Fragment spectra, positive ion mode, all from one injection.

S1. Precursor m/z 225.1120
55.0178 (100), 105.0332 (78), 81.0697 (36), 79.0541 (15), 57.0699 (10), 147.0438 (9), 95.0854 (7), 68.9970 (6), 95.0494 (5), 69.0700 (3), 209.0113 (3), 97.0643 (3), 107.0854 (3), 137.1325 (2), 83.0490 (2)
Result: The ion is C12H17O4+. RT 2164 s.
Peaks: m/z 55.0178 C3H3O+; m/z 57.0699 C4H9+; m/z 68.9970 C3HO2+; m/z 79.0541 C6H7+; m/z 81.0697 C6H9+; m/z 95.0494 C6H7O+; m/z 95.0854 C7H11+; m/z 105.0332 C7H5O+; m/z 147.0438 C9H7O2+

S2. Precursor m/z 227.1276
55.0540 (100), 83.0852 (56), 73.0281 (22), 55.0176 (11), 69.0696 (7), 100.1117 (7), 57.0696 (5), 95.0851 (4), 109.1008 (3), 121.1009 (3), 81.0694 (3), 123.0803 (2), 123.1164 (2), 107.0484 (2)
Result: The ion is C12H19O4+. RT 2164 s.
Peaks: m/z 55.0176 C3H3O+; m/z 55.0540 C4H7+; m/z 57.0696 C4H9+; m/z 69.0696 C5H9+; m/z 73.0281 C3H5O2+; m/z 83.0852 C6H11+

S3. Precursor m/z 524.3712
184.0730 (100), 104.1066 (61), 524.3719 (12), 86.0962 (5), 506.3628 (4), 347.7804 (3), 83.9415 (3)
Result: lysophosphatidylcholine; LPC 18:0; C26H54NO7P; [M+H]+. RT 2165 s.
Peaks: m/z 86.0962 C5H12N+; m/z 104.1066 C5H14NO+; m/z 184.0730 C5H15NO4P+; m/z 524.3719 precursor

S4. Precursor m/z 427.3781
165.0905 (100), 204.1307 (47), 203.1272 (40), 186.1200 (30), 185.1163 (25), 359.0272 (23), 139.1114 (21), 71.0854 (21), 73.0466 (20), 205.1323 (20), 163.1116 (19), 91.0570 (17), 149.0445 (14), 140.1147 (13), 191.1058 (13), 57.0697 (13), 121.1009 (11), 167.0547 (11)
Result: Likely formula C26H50O4 ([M+H]+, ion C26H51O4+). Likely class: Fatty Acyls. RT 2166 s.
Candidates for C26H50O4 [M+H]+, with the chance of each: Dioctyl sebacate, CCCCCCCCOC(=O)CCCCCCCCC(=O)OCCCCCCCC, p=0.25; bis (2ethylhexyl) sebacate, CCCCC(CC)COC(=O)CCCCCCCCC(=O)OCC(CC)CCCC, p=0.22; bis(6-methylheptyl) decanedioate, CC(C)CCCCCOC(=O)CCCCCCCCC(=O)OCCCCCC(C)C, p=0.04; something else, p=0.49
Peaks: m/z 57.0697 C4H9+; m/z 71.0854 C5H11+; m/z 121.1009 C9H13+; m/z 139.1114 C9H15O+; m/z 163.1116 C11H15O+; m/z 165.0905 C10H13O2+; m/z 185.1163 C10H17O3+; m/z 203.1272 C10H19O4+

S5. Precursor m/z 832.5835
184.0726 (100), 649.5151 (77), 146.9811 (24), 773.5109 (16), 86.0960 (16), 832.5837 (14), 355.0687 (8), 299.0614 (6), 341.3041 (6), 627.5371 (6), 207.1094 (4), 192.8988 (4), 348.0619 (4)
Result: The ion is C46H84NNaO8P+. RT 2166 s.
Peaks: m/z 86.0960 C5H12N+; m/z 146.9811 C2H5NaO4P+; m/z 341.3041 C21H41O3+; m/z 832.5837 precursor

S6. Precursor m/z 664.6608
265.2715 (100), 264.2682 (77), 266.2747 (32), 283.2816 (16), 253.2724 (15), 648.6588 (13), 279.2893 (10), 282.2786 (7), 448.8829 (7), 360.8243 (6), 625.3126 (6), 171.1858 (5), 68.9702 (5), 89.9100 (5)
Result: Head-group and chain ions give ceramide: Cer 18:1;O2/25:0, C43H85NO3, [M+H]+. Double-bond positions are not determined. RT 2167 s.
Peaks: m/z 264.2682 C18H34N+; m/z 282.2786 C18H36NO+

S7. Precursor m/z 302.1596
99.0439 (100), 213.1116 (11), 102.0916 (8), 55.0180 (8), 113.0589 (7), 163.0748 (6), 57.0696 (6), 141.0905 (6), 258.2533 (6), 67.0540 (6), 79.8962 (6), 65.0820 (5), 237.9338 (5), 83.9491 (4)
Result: Likely formula C14H20O6 ([M+NH4]+, ion C14H24NO6+). RT 2167 s.
Peaks: m/z 55.0180 C3H3O+; m/z 57.0696 C4H9+; m/z 67.0540 C5H7+; m/z 99.0439 C5H7O2+; m/z 113.0589 C6H9O2+; m/z 141.0905 C8H13O2+; m/z 163.0748 C10H11O2+; m/z 213.1116 C11H17O4+

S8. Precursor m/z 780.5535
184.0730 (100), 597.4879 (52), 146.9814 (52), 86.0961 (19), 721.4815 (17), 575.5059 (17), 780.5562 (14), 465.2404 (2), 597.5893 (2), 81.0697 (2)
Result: The ion is C42H80NNaO8P+. Likely class: Glycerophospholipids. RT 2168 s.
Peaks: m/z 86.0961 C5H12N+; m/z 146.9814 C2H5NaO4P+; m/z 575.5059 C40H65NO+•; m/z 597.4879 C39H65O4+; m/z 780.5562 precursor

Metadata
Source: Homo sapiens
Instrument: Orbitrap Eclipse
Material: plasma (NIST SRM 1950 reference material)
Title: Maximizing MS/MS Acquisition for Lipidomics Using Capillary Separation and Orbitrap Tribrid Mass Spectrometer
Keywords: lipidomics, nanoLC, tribrid instrument
Accession: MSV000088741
